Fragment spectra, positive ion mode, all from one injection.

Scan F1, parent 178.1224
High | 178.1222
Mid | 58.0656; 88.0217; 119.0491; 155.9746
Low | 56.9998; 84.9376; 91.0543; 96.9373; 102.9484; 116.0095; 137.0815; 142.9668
Ion formula C11H16NO+; adduct and structure open. Confidence 1.00. RT = 4.9 min.
Fragment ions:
- m/z 58.0656 C3H8N+
- m/z 91.0543 C7H7+ (loss of C4H9NO)
- m/z 119.0491 C8H7O+ (loss of C3H9N)
- m/z 178.1222 C11H16NO+ precursor
Structure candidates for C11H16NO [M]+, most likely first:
- trimethyl(phenacyl)azanium, C[N+](C)(C)CC(=O)c1ccccc1: 0.23
- (3-formylphenyl)methyl-trimethylazanium, C[N+](C)(C)Cc1cccc(C=O)c1: 0.18
- (2-formylphenyl)methyl-trimethylazanium, C[N+](C)(C)Cc1ccccc1C=O: 0.17
- (4-formylphenyl)methyl-trimethylazanium, C[N+](C)(C)Cc1ccc(C=O)cc1: 0.04
- other: 0.38

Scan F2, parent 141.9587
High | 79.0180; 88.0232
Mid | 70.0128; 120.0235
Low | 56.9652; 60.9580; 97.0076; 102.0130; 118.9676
Unassigned. RT = 5.0 min

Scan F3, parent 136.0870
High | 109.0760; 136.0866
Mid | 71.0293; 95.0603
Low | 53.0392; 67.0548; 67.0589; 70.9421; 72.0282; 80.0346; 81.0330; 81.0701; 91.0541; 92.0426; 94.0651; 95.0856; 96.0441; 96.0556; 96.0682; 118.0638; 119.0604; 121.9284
Ion formula C7H10N3+; adduct and structure open. Confidence 1.00. RT = 7.1 min.
Fragment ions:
- m/z 81.0701 C6H9+ (loss of CHN3)
- m/z 94.0651 C6H8N+ (loss of CH2N2)
- m/z 95.0603 C5H7N2+ (loss of C2H3N)
- m/z 96.0556 C4H6N3+ (loss of C3H4)
- m/z 109.0760 C6H9N2+ (loss of HCN)
- m/z 119.0604 C7H7N2+ (loss of NH3)
- m/z 136.0866 C7H10N3+ precursor

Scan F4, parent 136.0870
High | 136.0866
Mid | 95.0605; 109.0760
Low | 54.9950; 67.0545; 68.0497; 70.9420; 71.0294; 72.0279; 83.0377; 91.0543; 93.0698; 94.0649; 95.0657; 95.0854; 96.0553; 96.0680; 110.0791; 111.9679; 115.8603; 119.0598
Ion formula C7H10N3+; adduct and structure open. Confidence 1.00. RT = 7.6 min.
Fragment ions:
- m/z 94.0649 C6H8N+ (loss of CH2N2)
- m/z 95.0605 C5H7N2+ (loss of C2H3N)
- m/z 96.0553 C4H6N3+ (loss of C3H4)
- m/z 109.0760 C6H9N2+ (loss of HCN)
- m/z 119.0598 C7H7N2+ (loss of NH3)
- m/z 136.0866 C7H10N3+ precursor

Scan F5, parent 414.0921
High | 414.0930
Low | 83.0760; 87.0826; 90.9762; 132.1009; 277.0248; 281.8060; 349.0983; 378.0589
Unassigned. RT = 7.6 min

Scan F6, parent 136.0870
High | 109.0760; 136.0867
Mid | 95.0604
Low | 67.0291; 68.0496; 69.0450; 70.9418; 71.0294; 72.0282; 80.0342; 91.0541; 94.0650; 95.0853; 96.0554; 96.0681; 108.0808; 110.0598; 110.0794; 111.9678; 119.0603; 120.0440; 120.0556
Ion formula C7H10N3+; adduct and structure open. Confidence 1.00. RT = 8.1 min.
Fragment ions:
- m/z 68.0496 C4H6N+ (loss of C3H4N2)
- m/z 94.0650 C6H8N+ (loss of CH2N2)
- m/z 95.0604 C5H7N2+ (loss of C2H3N)
- m/z 96.0554 C4H6N3+ (loss of C3H4)
- m/z 109.0760 C6H9N2+ (loss of HCN)
- m/z 119.0603 C7H7N2+ (loss of NH3)
- m/z 120.0556 C6H6N3+ (loss of CH4)
- m/z 136.0867 C7H10N3+ precursor

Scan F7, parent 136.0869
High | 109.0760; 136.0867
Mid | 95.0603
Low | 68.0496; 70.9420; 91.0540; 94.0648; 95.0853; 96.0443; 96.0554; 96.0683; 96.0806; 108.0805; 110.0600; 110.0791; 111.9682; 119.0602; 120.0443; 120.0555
Ion formula C7H10N3+; adduct and structure open. Confidence 1.00. RT = 8.6 min.
Fragment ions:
- m/z 94.0648 C6H8N+ (loss of CH2N2)
- m/z 95.0603 C5H7N2+ (loss of C2H3N)
- m/z 96.0554 C4H6N3+ (loss of C3H4)
- m/z 96.0806 C6H10N+ (loss of CN2)
- m/z 109.0760 C6H9N2+ (loss of HCN)
- m/z 119.0602 C7H7N2+ (loss of NH3)
- m/z 136.0867 C7H10N3+ precursor

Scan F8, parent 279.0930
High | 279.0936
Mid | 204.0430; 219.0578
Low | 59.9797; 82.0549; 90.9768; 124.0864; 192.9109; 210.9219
Unknown. RT = 8.8 min

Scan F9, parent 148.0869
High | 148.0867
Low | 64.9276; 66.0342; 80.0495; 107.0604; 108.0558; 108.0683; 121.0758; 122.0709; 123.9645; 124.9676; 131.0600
Ion formula C8H10N3+; adduct and structure open. Possibly formed in the source. Confidence 1.00. RT = 8.9 min.
Fragment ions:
- m/z 66.0342 C4H4N+ (loss of C4H6N2)
- m/z 80.0495 C5H6N+ (loss of C3H4N2)
- m/z 107.0604 C6H7N2+ (loss of C2H3N)
- m/z 108.0558 C5H6N3+ (loss of C3H4)
- m/z 108.0683 C6H8N2+•
- m/z 121.0758 C7H9N2+ (loss of HCN)
- m/z 122.0709 C6H8N3+ (loss of C2H2)
- m/z 131.0600 C8H7N2+ (loss of NH3)
- m/z 148.0867 C8H10N3+ precursor

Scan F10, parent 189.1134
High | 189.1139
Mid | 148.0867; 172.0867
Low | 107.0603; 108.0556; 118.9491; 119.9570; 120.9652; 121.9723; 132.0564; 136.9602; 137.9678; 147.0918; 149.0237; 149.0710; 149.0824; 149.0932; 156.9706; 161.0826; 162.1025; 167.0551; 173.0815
Ion formula C10H13N4+; adduct and structure open. Confidence 0.99. RT = 9.1 min.
Fragment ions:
- m/z 107.0603 C6H7N2+ (loss of C4H6N2)
- m/z 108.0556 C5H6N3+ (loss of C5H7N)
- m/z 132.0564 C7H6N3+ (loss of C3H7N)
- m/z 147.0918 C9H11N2+ (loss of CH2N2)
- m/z 148.0867 C8H10N3+ (loss of C2H3N)
- m/z 149.0824 C7H9N4+ (loss of C3H4)
- m/z 161.0826 C8H9N4+ (loss of C2H4)
- m/z 162.1025 C9H12N3+ (loss of HCN)
- m/z 172.0867 C10H10N3+ (loss of NH3)
- m/z 173.0815 C9H9N4+ (loss of CH4)
- m/z 189.1139 C10H13N4+ precursor

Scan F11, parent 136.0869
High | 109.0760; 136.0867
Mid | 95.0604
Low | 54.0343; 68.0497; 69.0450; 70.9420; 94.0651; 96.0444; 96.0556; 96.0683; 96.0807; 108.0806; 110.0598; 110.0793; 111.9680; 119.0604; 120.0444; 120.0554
Ion formula C7H10N3+; adduct and structure open. Confidence 1.00. RT = 9.1 min.
Fragment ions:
- m/z 54.0343 C3H4N+ (loss of C4H6N2)
- m/z 68.0497 C4H6N+ (loss of C3H4N2)
- m/z 69.0450 C3H5N2+ (loss of C4H5N)
- m/z 94.0651 C6H8N+ (loss of CH2N2)
- m/z 95.0604 C5H7N2+ (loss of C2H3N)
- m/z 96.0556 C4H6N3+ (loss of C3H4)
- m/z 109.0760 C6H9N2+ (loss of HCN)
- m/z 119.0604 C7H7N2+ (loss of NH3)
- m/z 120.0554 C6H6N3+ (loss of CH4)
- m/z 136.0867 C7H10N3+ precursor

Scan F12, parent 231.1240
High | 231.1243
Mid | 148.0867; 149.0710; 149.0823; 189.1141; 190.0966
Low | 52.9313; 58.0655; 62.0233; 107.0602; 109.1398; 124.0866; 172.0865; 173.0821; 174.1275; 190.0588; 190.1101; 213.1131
Ion formula C12H15N4O+; adduct and structure open. Confidence 0.99. RT = 9.2 min.
Fragment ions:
- m/z 58.0655 C3H8N+
- m/z 107.0602 C6H7N2+
- m/z 124.0866 C6H10N3+
- m/z 148.0867 C8H10N3+ (loss of C4H5NO)
- m/z 149.0710 C8H9N2O+ (loss of C4H6N2)
- m/z 149.0823 C7H9N4+ (loss of C5H6O)
- m/z 172.0865 C10H10N3+ (loss of C2H5NO)
- m/z 173.0821 C9H9N4+ (loss of C3H6O)
- m/z 189.1141 C10H13N4+ (loss of C2H2O)
- m/z 190.0966 C10H12N3O+ (loss of C2H3N)
- m/z 190.1101 C11H14N2O+•
- m/z 213.1131 C12H13N4+ (loss of H2O)
- m/z 231.1243 C12H15N4O+ precursor

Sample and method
Source given for the study: food fermentation metagenome
Mass spectrometer: Q Exactive
Preparation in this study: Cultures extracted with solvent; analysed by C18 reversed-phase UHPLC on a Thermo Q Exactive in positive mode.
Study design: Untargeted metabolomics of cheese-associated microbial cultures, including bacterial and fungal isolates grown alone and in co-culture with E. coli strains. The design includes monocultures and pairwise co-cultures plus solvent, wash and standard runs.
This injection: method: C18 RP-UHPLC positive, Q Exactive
Dataset: cheese cultures - Jan 2018
Accession: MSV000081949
